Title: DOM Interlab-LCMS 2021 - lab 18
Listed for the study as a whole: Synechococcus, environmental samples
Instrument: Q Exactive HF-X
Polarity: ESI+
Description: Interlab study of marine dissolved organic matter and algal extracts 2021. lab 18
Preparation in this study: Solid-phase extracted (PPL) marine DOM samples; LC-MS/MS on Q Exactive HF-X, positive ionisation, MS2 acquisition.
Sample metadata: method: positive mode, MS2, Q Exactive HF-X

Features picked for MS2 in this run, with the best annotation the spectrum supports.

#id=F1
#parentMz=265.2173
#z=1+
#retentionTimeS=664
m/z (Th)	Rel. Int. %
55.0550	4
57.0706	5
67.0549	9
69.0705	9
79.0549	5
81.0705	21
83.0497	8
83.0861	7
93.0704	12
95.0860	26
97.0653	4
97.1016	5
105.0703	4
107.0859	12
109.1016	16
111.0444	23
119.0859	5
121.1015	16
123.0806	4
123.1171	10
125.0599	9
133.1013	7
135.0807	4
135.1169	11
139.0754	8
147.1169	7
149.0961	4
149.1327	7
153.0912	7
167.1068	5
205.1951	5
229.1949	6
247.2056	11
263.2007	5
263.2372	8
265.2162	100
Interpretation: Ion formula C17H29O2+; adduct and structure open. Confidence 1.00.
Fragment ions: m/z 265.2162 C17H29O2+ (precursor); m/z 247.2056 C17H27O+ loss of H2O; m/z 229.1949 C17H25+ loss of 2 H2O; m/z 205.1951 C15H25+ loss of C2H4O2; m/z 167.1068 C10H15O2+ loss of C7H14; m/z 153.0912 C9H13O2+ loss of C8H16; m/z 149.1327 C11H17+ loss of C6H12O2; m/z 149.0961 C10H13O+ loss of C7H16O; m/z 147.1169 C11H15+ loss of C6H14O2; m/z 139.0754 C8H11O2+ loss of C9H18; m/z 135.1169 C10H15+ loss of C7H14O2; m/z 135.0807 C9H11O+ loss of C8H18O; m/z 133.1013 C10H13+ loss of C7H16O2; m/z 125.0599 C7H9O2+ loss of C10H20; m/z 123.1171 C9H15+ loss of C8H14O2; m/z 123.0806 C8H11O+ loss of C9H18O; m/z 121.1015 C9H13+ loss of C8H16O2; m/z 119.0859 C9H11+ loss of C8H18O2; m/z 111.0444 C6H7O2+ loss of C11H22; m/z 109.1016 C8H13+ loss of C9H16O2; m/z 107.0859 C8H11+ loss of C9H18O2; m/z 105.0703 C8H9+ loss of C9H20O2; m/z 97.1016 C7H13+ loss of C10H16O2; m/z 97.0653 C6H9O+ loss of C11H20O; m/z 95.0860 C7H11+ loss of C10H18O2; m/z 93.0704 C7H9+ loss of C10H20O2; m/z 83.0861 C6H11+ loss of C11H18O2; m/z 83.0497 C5H7O+ loss of C12H22O; m/z 81.0705 C6H9+ loss of C11H20O2; m/z 79.0549 C6H7+ loss of C11H22O2; m/z 69.0705 C5H9+ loss of C12H20O2; m/z 67.0549 C5H7+ loss of C12H22O2; m/z 57.0706 C4H9+; m/z 55.0550 C4H7+

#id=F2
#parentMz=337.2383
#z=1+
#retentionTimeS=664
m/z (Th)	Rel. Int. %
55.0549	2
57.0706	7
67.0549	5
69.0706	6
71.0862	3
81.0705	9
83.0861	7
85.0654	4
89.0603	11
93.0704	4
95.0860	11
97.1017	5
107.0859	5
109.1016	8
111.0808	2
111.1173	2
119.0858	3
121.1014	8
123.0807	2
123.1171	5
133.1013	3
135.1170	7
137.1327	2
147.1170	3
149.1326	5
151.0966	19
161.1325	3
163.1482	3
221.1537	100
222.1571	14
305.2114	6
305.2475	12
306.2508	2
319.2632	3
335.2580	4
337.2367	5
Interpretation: Ion C20H33O4+, likely [M+H]+ of C20H32O4; structure open. Confidence 0.92.
Fragment ions: m/z 337.2367 C20H33O4+ (precursor); m/z 305.2114 C19H29O3+ loss of CH4O; m/z 221.1537 C14H21O2+ loss of C6H12O2; m/z 151.0966 C6H15O4+ loss of C14H18; m/z 149.1326 C11H17+ loss of C9H16O4; m/z 135.1170 C10H15+; m/z 123.1171 C9H15+; m/z 121.1014 C9H13+; m/z 109.1016 C8H13+; m/z 107.0859 C8H11+; m/z 97.1017 C7H13+; m/z 95.0860 C7H11+; m/z 93.0704 C7H9+; m/z 83.0861 C6H11+; m/z 81.0705 C6H9+; m/z 69.0706 C5H9+; m/z 67.0549 C5H7+; m/z 57.0706 C4H9+

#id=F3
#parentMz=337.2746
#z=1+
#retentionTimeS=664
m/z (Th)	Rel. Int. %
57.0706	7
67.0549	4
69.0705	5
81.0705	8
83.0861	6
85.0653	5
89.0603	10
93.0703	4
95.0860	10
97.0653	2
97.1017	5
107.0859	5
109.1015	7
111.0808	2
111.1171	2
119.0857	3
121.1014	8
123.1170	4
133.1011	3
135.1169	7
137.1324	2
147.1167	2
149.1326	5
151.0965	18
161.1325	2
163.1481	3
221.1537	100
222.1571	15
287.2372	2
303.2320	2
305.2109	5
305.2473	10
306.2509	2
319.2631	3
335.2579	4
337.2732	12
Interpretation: Ion formula C21H37O3+; adduct and structure open. Confidence 0.97.
Fragment ions: m/z 337.2732 C21H37O3+ (precursor); m/z 305.2473 C20H33O2+ loss of CH4O; m/z 221.1537 C14H21O2+ loss of C7H16O; m/z 149.1326 C11H17+ loss of C10H20O3; m/z 135.1169 C10H15+; m/z 123.1170 C9H15+; m/z 121.1014 C9H13+; m/z 109.1015 C8H13+; m/z 107.0859 C8H11+; m/z 97.1017 C7H13+; m/z 95.0860 C7H11+; m/z 85.0653 C5H9O+; m/z 83.0861 C6H11+; m/z 81.0705 C6H9+; m/z 69.0705 C5H9+; m/z 67.0549 C5H7+; m/z 57.0706 C4H9+

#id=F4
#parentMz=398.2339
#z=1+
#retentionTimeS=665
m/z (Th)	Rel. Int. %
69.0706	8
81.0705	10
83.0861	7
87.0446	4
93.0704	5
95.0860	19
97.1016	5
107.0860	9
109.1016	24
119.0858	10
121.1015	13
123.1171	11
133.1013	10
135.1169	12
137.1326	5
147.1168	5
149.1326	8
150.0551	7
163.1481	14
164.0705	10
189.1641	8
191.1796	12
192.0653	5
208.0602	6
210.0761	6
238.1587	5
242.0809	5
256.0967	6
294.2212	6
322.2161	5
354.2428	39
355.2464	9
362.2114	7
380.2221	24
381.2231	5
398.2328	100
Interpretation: Ion formula C24H32NO4+; adduct and structure open. Confidence 0.99.
Fragment ions: m/z 398.2328 C24H32NO4+ (precursor); m/z 380.2221 C24H30NO3+ loss of H2O; m/z 362.2114 C24H28NO2+ loss of 2 H2O; m/z 354.2428 C23H32NO2+ loss of CO2; m/z 322.2161 C22H28NO+ loss of C2H4O3; m/z 294.2212 C21H28N+ loss of C3H4O4; m/z 256.0967 C15H14NO3+ loss of C9H18O; m/z 242.0809 C14H12NO3+ loss of C10H20O; m/z 238.1587 C17H20N+ loss of C7H12O4; m/z 210.0761 C10H12NO4+ loss of C14H20; m/z 208.0602 C10H10NO4+ loss of C14H22; m/z 192.0653 C10H10NO3+; m/z 191.1796 C14H23+; m/z 189.1641 C14H21+; m/z 164.0705 C9H10NO2+; m/z 163.1481 C12H19+; m/z 150.0551 C8H8NO2+; m/z 149.1326 C11H17+; m/z 147.1168 C11H15+; m/z 137.1326 C10H17+; m/z 135.1169 C10H15+; m/z 133.1013 C10H13+; m/z 123.1171 C9H15+; m/z 121.1015 C9H13+; m/z 119.0858 C9H11+; m/z 109.1016 C8H13+; m/z 107.0860 C8H11+; m/z 97.1016 C7H13+; m/z 95.0860 C7H11+; m/z 93.0704 C7H9+; m/z 87.0446 C4H7O2+; m/z 83.0861 C6H11+; m/z 81.0705 C6H9+; m/z 69.0706 C5H9+

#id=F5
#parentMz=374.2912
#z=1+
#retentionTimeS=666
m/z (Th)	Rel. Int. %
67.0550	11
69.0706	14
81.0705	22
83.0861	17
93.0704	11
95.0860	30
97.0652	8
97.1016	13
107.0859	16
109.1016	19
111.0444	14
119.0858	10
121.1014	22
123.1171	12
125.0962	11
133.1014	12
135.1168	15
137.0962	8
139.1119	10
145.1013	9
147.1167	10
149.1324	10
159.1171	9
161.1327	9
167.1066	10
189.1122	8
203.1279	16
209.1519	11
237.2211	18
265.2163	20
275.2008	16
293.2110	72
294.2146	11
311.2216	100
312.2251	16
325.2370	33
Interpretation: Ion C20H40NO5+, likely [M+NH4]+ of C20H36O5; structure open. Confidence 0.95.
Fragment ions: m/z 325.2370 C19H33O4+ loss of CH7NO; m/z 311.2216 C18H31O4+ loss of C2H9NO; m/z 293.2110 C18H29O3+ loss of C2H11NO2; m/z 275.2008 C18H27O2+ loss of C2H13NO3; m/z 265.2163 C17H29O2+ loss of C3H11NO3; m/z 237.2211 C16H29O+ loss of C4H11NO4; m/z 203.1279 C10H19O4+ loss of C10H21NO; m/z 189.1122 C9H17O4+ loss of C11H23NO; m/z 167.1066 C10H15O2+; m/z 161.1327 C12H17+; m/z 159.1171 C12H15+; m/z 149.1324 C11H17+; m/z 147.1167 C11H15+; m/z 145.1013 C11H13+; m/z 139.1119 C9H15O+; m/z 137.0962 C9H13O+; m/z 135.1168 C10H15+; m/z 133.1014 C10H13+; m/z 125.0962 C8H13O+; m/z 123.1171 C9H15+; m/z 121.1014 C9H13+; m/z 119.0858 C9H11+; m/z 111.0444 C6H7O2+; m/z 109.1016 C8H13+; m/z 107.0859 C8H11+; m/z 97.1016 C7H13+; m/z 97.0652 C6H9O+; m/z 95.0860 C7H11+; m/z 93.0704 C7H9+; m/z 83.0861 C6H11+; m/z 81.0705 C6H9+; m/z 69.0706 C5H9+; m/z 67.0550 C5H7+

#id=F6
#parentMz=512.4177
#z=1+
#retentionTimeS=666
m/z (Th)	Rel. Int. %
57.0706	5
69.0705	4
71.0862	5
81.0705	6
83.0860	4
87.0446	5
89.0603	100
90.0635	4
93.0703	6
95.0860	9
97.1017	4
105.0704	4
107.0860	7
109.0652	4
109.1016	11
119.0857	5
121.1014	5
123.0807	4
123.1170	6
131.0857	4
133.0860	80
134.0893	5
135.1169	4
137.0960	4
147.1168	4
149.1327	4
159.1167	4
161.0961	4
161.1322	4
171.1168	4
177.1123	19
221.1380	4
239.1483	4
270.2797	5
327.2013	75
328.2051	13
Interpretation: Ion C26H58NO8+, likely [M+NH4]+ of C26H54O8; structure open. Likely class: Organooxygen compounds. Confidence 0.91.
Fragment ions: m/z 327.2013 C14H31O8+ loss of C12H27N; m/z 270.2797 C17H36NO+; m/z 177.1123 C8H17O4+; m/z 161.1322 C12H17+; m/z 161.0961 C11H13O+; m/z 159.1167 C12H15+; m/z 147.1168 C11H15+; m/z 133.0860 C6H13O3+; m/z 123.1170 C9H15+; m/z 121.1014 C9H13+; m/z 119.0857 C9H11+; m/z 109.1016 C8H13+; m/z 109.0652 C7H9O+; m/z 107.0860 C8H11+; m/z 95.0860 C7H11+; m/z 93.0703 C7H9+; m/z 89.0603 C4H9O2+; m/z 87.0446 C4H7O2+; m/z 81.0705 C6H9+; m/z 71.0862 C5H11+; m/z 57.0706 C4H9+
Structure candidates for C26H54O8 [M+NH4]+, most likely first: Dodecylheptaglycol, CCCCCCCCCCCCOCCOCCOCCOCCOCCOCCOCCO: 0.30; CCCCCCCCCCC(C)OCCOCCOCCOCCOCCOCCOCCO (in silico): 0.05; something else: 0.65

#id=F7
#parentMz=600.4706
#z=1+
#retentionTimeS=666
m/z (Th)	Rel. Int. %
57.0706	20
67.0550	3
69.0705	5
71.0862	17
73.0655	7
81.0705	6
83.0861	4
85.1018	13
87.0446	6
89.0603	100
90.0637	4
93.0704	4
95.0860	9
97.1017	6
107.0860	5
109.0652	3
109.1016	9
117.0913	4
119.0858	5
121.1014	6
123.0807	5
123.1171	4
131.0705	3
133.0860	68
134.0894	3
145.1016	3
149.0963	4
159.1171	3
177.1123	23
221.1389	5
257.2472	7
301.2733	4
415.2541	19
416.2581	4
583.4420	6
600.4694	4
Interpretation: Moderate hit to Polidocanol, C(COCCOCCOCCOCCOCCOCCOCCO)OCCOCCCCCCCCCCCC; C30H62O10 as [M+NH4]+. The formula is firmer than the structure. Chain, branch and double-bond positions are not determined. Compound class: Organooxygen compounds.
Fragment ions: m/z 600.4694 C30H66NO10+ (precursor); m/z 583.4420 C30H63O10+ loss of NH3; m/z 301.2733 C18H37O3+; m/z 257.2472 C16H33O2+; m/z 177.1123 C8H17O4+; m/z 133.0860 C6H13O3+; m/z 117.0913 C6H13O2+; m/z 89.0603 C4H9O2+; m/z 85.1018 C6H13+; m/z 73.0655 C4H9O+; m/z 71.0862 C5H11+; m/z 57.0706 C4H9+

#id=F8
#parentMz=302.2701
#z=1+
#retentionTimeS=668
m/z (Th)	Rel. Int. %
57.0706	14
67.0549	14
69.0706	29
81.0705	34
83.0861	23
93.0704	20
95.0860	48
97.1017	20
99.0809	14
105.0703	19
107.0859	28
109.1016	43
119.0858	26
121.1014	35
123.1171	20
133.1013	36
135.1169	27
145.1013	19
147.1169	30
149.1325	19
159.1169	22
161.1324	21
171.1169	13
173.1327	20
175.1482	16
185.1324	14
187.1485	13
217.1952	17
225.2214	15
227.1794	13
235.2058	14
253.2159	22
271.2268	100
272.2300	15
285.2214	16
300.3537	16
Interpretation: Ion C17H36NO3+, likely [M+NH4]+ of C17H32O3; structure open. Confidence 0.92.
Fragment ions: m/z 271.2268 C16H31O3+ loss of CH5N; m/z 253.2159 C16H29O2+ loss of CH7NO; m/z 235.2058 C16H27O+ loss of CH9NO2; m/z 225.2214 C15H29O+ loss of C2H7NO2; m/z 217.1952 C16H25+ loss of CH11NO3; m/z 161.1324 C12H17+ loss of C5H19NO3; m/z 159.1169 C12H15+ loss of C5H21NO3; m/z 149.1325 C11H17+ loss of C6H19NO3; m/z 147.1169 C11H15+ loss of C6H21NO3; m/z 145.1013 C11H13+ loss of C6H23NO3; m/z 135.1169 C10H15+ loss of C7H21NO3; m/z 133.1013 C10H13+ loss of C7H23NO3; m/z 123.1171 C9H15+ loss of C8H21NO3; m/z 121.1014 C9H13+ loss of C8H23NO3; m/z 119.0858 C9H11+ loss of C8H25NO3; m/z 109.1016 C8H13+ loss of C9H23NO3; m/z 107.0859 C8H11+ loss of C9H25NO3; m/z 105.0703 C8H9+ loss of C9H27NO3; m/z 99.0809 C6H11O+; m/z 97.1017 C7H13+; m/z 95.0860 C7H11+; m/z 93.0704 C7H9+; m/z 83.0861 C6H11+; m/z 81.0705 C6H9+; m/z 69.0706 C5H9+; m/z 67.0549 C5H7+; m/z 57.0706 C4H9+

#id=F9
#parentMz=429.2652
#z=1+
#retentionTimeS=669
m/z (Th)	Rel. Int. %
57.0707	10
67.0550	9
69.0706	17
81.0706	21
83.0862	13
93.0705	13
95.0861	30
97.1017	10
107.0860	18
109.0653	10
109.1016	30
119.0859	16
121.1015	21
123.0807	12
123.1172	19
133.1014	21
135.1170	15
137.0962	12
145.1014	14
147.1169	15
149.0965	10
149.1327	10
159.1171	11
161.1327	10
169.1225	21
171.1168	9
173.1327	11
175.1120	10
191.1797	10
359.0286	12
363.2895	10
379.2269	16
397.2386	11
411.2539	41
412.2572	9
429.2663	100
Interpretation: Ion formula C26H37O5+; adduct and structure open. Confidence 0.94.
Fragment ions: m/z 429.2663 C26H37O5+ (precursor); m/z 411.2539 C26H35O4+ loss of H2O; m/z 397.2386 C25H33O4+ loss of CH4O; m/z 379.2269 C25H31O3+ loss of CH6O2; m/z 191.1797 C14H23+; m/z 175.1120 C12H15O+; m/z 173.1327 C13H17+; m/z 171.1168 C13H15+; m/z 169.1225 C10H17O2+; m/z 161.1327 C12H17+; m/z 159.1171 C12H15+; m/z 149.1327 C11H17+; m/z 149.0965 C10H13O+; m/z 147.1169 C11H15+; m/z 145.1014 C11H13+; m/z 137.0962 C9H13O+; m/z 135.1170 C10H15+; m/z 133.1014 C10H13+; m/z 123.1172 C9H15+; m/z 123.0807 C8H11O+; m/z 121.1015 C9H13+; m/z 119.0859 C9H11+; m/z 109.1016 C8H13+; m/z 109.0653 C7H9O+; m/z 107.0860 C8H11+; m/z 97.1017 C7H13+; m/z 95.0861 C7H11+; m/z 93.0705 C7H9+; m/z 83.0862 C6H11+; m/z 81.0706 C6H9+; m/z 69.0706 C5H9+; m/z 67.0550 C5H7+; m/z 57.0707 C4H9+

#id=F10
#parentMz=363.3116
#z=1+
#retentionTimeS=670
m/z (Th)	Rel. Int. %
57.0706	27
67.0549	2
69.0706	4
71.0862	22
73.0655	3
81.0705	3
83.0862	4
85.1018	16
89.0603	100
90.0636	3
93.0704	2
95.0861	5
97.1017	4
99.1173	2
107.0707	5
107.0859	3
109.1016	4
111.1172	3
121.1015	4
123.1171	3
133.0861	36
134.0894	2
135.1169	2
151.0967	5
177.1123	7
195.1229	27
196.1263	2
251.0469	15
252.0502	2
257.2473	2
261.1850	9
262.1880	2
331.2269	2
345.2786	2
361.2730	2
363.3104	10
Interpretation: Formula C20H42O5, ion [M+H]+. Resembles 3,6,9,12-Tetraoxatetracosan-1-ol (CCCCCCCCCCCCOCCOCCOCCOCCO) but not peak for peak; possibly an isomer. Chain isomers are possible.
Fragment ions: m/z 363.3104 C20H43O5+ (precursor); m/z 257.2473 C16H33O2+ loss of C4H10O3; m/z 195.1229 C8H19O5+ loss of C12H24; m/z 151.0967 C6H15O4+; m/z 111.1172 C8H15+; m/z 107.0707 C4H11O3+; m/z 99.1173 C7H15+; m/z 97.1017 C7H13+; m/z 85.1018 C6H13+; m/z 83.0862 C6H11+; m/z 73.0655 C4H9O+; m/z 71.0862 C5H11+; m/z 69.0706 C5H9+; m/z 57.0706 C4H9+

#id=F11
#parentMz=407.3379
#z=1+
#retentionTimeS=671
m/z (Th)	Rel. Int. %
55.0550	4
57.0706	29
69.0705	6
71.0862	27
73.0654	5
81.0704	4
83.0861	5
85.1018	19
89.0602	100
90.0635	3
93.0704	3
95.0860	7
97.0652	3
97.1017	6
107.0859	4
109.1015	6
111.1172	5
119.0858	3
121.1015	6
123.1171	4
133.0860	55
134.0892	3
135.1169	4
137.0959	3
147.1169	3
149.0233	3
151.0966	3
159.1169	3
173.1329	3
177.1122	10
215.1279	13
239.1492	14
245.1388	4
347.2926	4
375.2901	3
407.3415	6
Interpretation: Level 3: C22H46O6 | [M+H]+ | Laureth-5 or isomer | CCCCCCCCCCCCOCCOCCOCCOCCOCCO Chain isomers are possible.
Fragment ions: m/z 407.3415 C22H47O6+ (precursor); m/z 239.1492 C10H23O6+ loss of C12H24; m/z 151.0966 C6H15O4+; m/z 111.1172 C8H15+; m/z 97.1017 C7H13+; m/z 85.1018 C6H13+; m/z 83.0861 C6H11+; m/z 73.0654 C4H9O+; m/z 71.0862 C5H11+; m/z 69.0705 C5H9+; m/z 57.0706 C4H9+

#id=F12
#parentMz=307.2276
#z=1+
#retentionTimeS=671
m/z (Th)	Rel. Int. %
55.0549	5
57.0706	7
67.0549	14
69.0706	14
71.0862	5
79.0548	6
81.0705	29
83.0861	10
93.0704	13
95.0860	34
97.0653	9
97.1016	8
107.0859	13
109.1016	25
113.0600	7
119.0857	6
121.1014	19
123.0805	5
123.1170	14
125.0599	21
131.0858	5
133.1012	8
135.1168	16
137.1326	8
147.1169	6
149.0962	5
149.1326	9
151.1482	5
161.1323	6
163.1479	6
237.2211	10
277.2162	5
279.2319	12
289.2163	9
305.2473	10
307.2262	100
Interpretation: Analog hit: FA 18:2;O | [M+H-H2O]+ | delta +27.9949 | +CO. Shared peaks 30, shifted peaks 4. Ion formula C19H31O3+. The scaffold is a hypothesis.
Fragment ions: m/z 307.2262 C19H31O3+ (precursor); m/z 289.2163 C19H29O2+ loss of H2O; m/z 279.2319 C18H31O2+ loss of CO; m/z 163.1479 C12H19+ loss of C7H12O3; m/z 151.1482 C11H19+ loss of C8H12O3; m/z 149.1326 C11H17+ loss of C8H14O3; m/z 149.0962 C10H13O+ loss of C9H18O2; m/z 147.1169 C11H15+ loss of C8H16O3; m/z 137.1326 C10H17+ loss of C9H14O3; m/z 135.1168 C10H15+ loss of C9H16O3; m/z 133.1012 C10H13+ loss of C9H18O3; m/z 131.0858 C10H11+ loss of C9H20O3; m/z 125.0599 C7H9O2+ loss of C12H22O; m/z 123.1170 C9H15+ loss of C10H16O3; m/z 123.0805 C8H11O+ loss of C11H20O2; m/z 121.1014 C9H13+ loss of C10H18O3; m/z 119.0857 C9H11+ loss of C10H20O3; m/z 113.0600 C6H9O2+ loss of C13H22O; m/z 109.1016 C8H13+ loss of C11H18O3; m/z 107.0859 C8H11+; m/z 97.1016 C7H13+; m/z 97.0653 C6H9O+; m/z 95.0860 C7H11+; m/z 93.0704 C7H9+; m/z 83.0861 C6H11+; m/z 81.0705 C6H9+; m/z 79.0548 C6H7+; m/z 71.0862 C5H11+; m/z 69.0706 C5H9+; m/z 67.0549 C5H7+; m/z 57.0706 C4H9+; m/z 55.0549 C4H7+

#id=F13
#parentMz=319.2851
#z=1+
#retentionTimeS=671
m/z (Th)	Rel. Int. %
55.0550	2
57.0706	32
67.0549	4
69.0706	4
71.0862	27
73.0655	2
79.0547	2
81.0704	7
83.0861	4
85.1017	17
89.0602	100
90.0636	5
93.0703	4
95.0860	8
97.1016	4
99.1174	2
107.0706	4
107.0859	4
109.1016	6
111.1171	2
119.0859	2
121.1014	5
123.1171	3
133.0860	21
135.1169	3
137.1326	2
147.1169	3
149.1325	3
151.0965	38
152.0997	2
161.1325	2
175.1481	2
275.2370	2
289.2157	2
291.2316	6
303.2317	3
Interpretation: Level 3: C18H38O4 | [M+H]+ | Triethylene Glycol Monododecyl Ether or isomer | CCCCCCCCCCCCOCCOCCOCCO The spectrum does not place double bonds or branches.
Fragment ions: m/z 151.0965 C6H15O4+ loss of C12H24; m/z 107.0706 C4H11O3+; m/z 99.1174 C7H15+; m/z 97.1016 C7H13+; m/z 85.1017 C6H13+; m/z 73.0655 C4H9O+; m/z 71.0862 C5H11+; m/z 57.0706 C4H9+

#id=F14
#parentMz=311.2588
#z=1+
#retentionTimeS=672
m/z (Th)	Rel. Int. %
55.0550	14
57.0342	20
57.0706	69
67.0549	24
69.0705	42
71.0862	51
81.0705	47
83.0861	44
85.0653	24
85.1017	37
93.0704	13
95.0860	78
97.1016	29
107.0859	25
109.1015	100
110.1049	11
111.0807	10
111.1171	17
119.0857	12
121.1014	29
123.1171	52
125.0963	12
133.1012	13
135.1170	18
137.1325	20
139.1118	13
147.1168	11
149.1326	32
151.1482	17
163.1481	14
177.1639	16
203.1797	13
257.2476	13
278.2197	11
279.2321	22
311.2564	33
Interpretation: Ion formula C19H35O3+; adduct and structure open. Confidence 1.00.
Fragment ions: m/z 311.2564 C19H35O3+ (precursor); m/z 279.2321 C18H31O2+ loss of CH4O; m/z 257.2476 C16H33O2+ loss of C3H2O; m/z 177.1639 C13H21+ loss of C6H14O3; m/z 163.1481 C12H19+ loss of C7H16O3; m/z 151.1482 C11H19+ loss of C8H16O3; m/z 149.1326 C11H17+ loss of C8H18O3; m/z 147.1168 C11H15+ loss of C8H20O3; m/z 139.1118 C9H15O+ loss of C10H20O2; m/z 137.1325 C10H17+ loss of C9H18O3; m/z 135.1170 C10H15+ loss of C9H20O3; m/z 133.1012 C10H13+ loss of C9H22O3; m/z 125.0963 C8H13O+ loss of C11H22O2; m/z 123.1171 C9H15+ loss of C10H20O3; m/z 121.1014 C9H13+ loss of C10H22O3; m/z 119.0857 C9H11+ loss of C10H24O3; m/z 111.1171 C8H15+; m/z 111.0807 C7H11O+; m/z 109.1015 C8H13+; m/z 107.0859 C8H11+; m/z 97.1016 C7H13+; m/z 95.0860 C7H11+; m/z 93.0704 C7H9+; m/z 85.1017 C6H13+; m/z 85.0653 C5H9O+; m/z 83.0861 C6H11+; m/z 81.0705 C6H9+; m/z 71.0862 C5H11+; m/z 69.0705 C5H9+; m/z 67.0549 C5H7+; m/z 57.0706 C4H9+; m/z 57.0342 C3H5O+; m/z 55.0550 C4H7+

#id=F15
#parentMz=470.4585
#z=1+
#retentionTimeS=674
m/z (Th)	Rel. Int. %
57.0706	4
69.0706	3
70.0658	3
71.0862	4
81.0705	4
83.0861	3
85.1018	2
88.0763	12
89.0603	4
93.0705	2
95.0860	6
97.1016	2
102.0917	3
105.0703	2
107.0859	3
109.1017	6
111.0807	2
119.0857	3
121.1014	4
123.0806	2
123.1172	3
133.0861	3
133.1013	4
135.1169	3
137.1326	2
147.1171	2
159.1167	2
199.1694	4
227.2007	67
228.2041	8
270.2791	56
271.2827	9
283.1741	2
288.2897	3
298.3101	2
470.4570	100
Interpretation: Ion formula C29H60NO3+; adduct and structure open. Confidence 0.91.
Fragment ions: m/z 470.4570 C29H60NO3+ (precursor); m/z 288.2897 C17H38NO2+ loss of C12H22O; m/z 270.2791 C17H36NO+; m/z 227.2007 C14H27O2+; m/z 199.1694 C12H23O2+; m/z 135.1169 C10H15+; m/z 133.1013 C10H13+; m/z 123.1172 C9H15+; m/z 121.1014 C9H13+; m/z 109.1017 C8H13+; m/z 107.0859 C8H11+; m/z 95.0860 C7H11+; m/z 83.0861 C6H11+; m/z 81.0705 C6H9+; m/z 71.0862 C5H11+; m/z 69.0706 C5H9+; m/z 57.0706 C4H9+

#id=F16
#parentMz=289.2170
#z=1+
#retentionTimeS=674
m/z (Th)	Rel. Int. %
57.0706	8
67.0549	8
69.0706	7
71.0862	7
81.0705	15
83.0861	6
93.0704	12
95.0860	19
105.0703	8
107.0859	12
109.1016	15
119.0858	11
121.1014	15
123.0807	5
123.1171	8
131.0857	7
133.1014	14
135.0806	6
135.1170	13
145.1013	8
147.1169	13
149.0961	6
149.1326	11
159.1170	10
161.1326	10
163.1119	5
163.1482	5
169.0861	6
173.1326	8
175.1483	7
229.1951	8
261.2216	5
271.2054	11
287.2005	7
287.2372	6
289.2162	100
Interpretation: Ion formula C19H29O2+; adduct and structure open. Confidence 1.00.
Fragment ions: m/z 289.2162 C19H29O2+ (precursor); m/z 271.2054 C19H27O+ loss of H2O; m/z 261.2216 C18H29O+ loss of CO; m/z 229.1951 C17H25+ loss of C2H4O2; m/z 175.1483 C13H19+ loss of C6H10O2; m/z 173.1326 C13H17+ loss of C6H12O2; m/z 163.1482 C12H19+ loss of C7H10O2; m/z 163.1119 C11H15O+ loss of C8H14O; m/z 161.1326 C12H17+ loss of C7H12O2; m/z 159.1170 C12H15+ loss of C7H14O2; m/z 149.1326 C11H17+ loss of C8H12O2; m/z 149.0961 C10H13O+ loss of C9H16O; m/z 147.1169 C11H15+ loss of C8H14O2; m/z 145.1013 C11H13+ loss of C8H16O2; m/z 135.1170 C10H15+ loss of C9H14O2; m/z 135.0806 C9H11O+ loss of C10H18O; m/z 133.1014 C10H13+ loss of C9H16O2; m/z 131.0857 C10H11+ loss of C9H18O2; m/z 123.1171 C9H15+ loss of C10H14O2; m/z 123.0807 C8H11O+ loss of C11H18O; m/z 121.1014 C9H13+ loss of C10H16O2; m/z 119.0858 C9H11+ loss of C10H18O2; m/z 109.1016 C8H13+ loss of C11H16O2; m/z 107.0859 C8H11+ loss of C11H18O2; m/z 105.0703 C8H9+ loss of C11H20O2; m/z 95.0860 C7H11+ loss of C12H18O2; m/z 93.0704 C7H9+ loss of C12H20O2; m/z 83.0861 C6H11+; m/z 81.0705 C6H9+; m/z 71.0862 C5H11+; m/z 69.0706 C5H9+; m/z 67.0549 C5H7+; m/z 57.0706 C4H9+

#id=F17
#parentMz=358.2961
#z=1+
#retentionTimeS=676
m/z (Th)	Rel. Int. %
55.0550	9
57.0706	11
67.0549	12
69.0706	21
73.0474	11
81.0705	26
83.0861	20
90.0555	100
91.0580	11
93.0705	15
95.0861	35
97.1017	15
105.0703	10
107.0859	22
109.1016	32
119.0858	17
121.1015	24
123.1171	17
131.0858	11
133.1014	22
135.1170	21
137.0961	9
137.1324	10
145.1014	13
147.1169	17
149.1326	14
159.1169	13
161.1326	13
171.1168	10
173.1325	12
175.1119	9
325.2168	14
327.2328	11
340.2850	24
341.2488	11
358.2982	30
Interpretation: Tentative composition C20H40NO4+. Another ion of the same compound would help confirm this. Confidence 0.66.
Fragment ions: m/z 358.2982 C20H40NO4+ (precursor); m/z 340.2850 C20H38NO3+ loss of H2O; m/z 175.1119 C12H15O+ loss of C8H25NO3; m/z 173.1325 C13H17+ loss of C7H23NO4; m/z 171.1168 C13H15+ loss of C7H25NO4; m/z 161.1326 C12H17+ loss of C8H23NO4; m/z 159.1169 C12H15+ loss of C8H25NO4; m/z 149.1326 C11H17+; m/z 147.1169 C11H15+; m/z 145.1014 C11H13+; m/z 137.1324 C10H17+; m/z 137.0961 C9H13O+; m/z 135.1170 C10H15+; m/z 133.1014 C10H13+; m/z 131.0858 C10H11+; m/z 123.1171 C9H15+; m/z 121.1015 C9H13+; m/z 119.0858 C9H11+; m/z 109.1016 C8H13+; m/z 107.0859 C8H11+; m/z 105.0703 C8H9+; m/z 97.1017 C7H13+; m/z 95.0861 C7H11+; m/z 93.0705 C7H9+; m/z 83.0861 C6H11+; m/z 81.0705 C6H9+; m/z 69.0706 C5H9+; m/z 67.0549 C5H7+; m/z 57.0706 C4H9+; m/z 55.0550 C4H7+

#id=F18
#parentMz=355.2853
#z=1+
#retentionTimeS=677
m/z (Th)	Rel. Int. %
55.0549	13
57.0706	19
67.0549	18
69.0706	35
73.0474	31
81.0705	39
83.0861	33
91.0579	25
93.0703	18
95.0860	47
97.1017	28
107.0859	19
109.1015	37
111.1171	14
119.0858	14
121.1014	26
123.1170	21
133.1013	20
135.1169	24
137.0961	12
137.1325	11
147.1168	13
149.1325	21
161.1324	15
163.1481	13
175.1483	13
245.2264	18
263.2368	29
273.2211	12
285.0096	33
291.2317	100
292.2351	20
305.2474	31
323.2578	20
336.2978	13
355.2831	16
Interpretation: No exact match. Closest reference: Neodihydroprotolichesterinic acid, CC1C(=O)OC(CCCCCCCCCC(C)(C)C)C1C(=O)O ([M+H]+ 327.2530), shifted by +28.0313 (+C2H4). 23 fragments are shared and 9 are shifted. Formula C21H38O4, [M+H]+. The link is tentative.
Fragment ions: m/z 355.2831 C21H39O4+ (precursor); m/z 291.2317 C19H31O2+ loss of C2H8O2; m/z 273.2211 C19H29O+ loss of C2H10O3; m/z 263.2368 C18H31O+ loss of C3H8O3; m/z 245.2264 C18H29+ loss of C3H10O4; m/z 175.1483 C13H19+ loss of C8H20O4; m/z 163.1481 C12H19+ loss of C9H20O4; m/z 161.1324 C12H17+ loss of C9H22O4; m/z 149.1325 C11H17+; m/z 147.1168 C11H15+; m/z 137.1325 C10H17+; m/z 137.0961 C9H13O+; m/z 135.1169 C10H15+; m/z 133.1013 C10H13+; m/z 123.1170 C9H15+; m/z 121.1014 C9H13+; m/z 119.0858 C9H11+; m/z 111.1171 C8H15+; m/z 109.1015 C8H13+; m/z 107.0859 C8H11+; m/z 97.1017 C7H13+; m/z 95.0860 C7H11+; m/z 93.0703 C7H9+; m/z 83.0861 C6H11+; m/z 81.0705 C6H9+; m/z 69.0706 C5H9+; m/z 67.0549 C5H7+; m/z 57.0706 C4H9+; m/z 55.0549 C4H7+
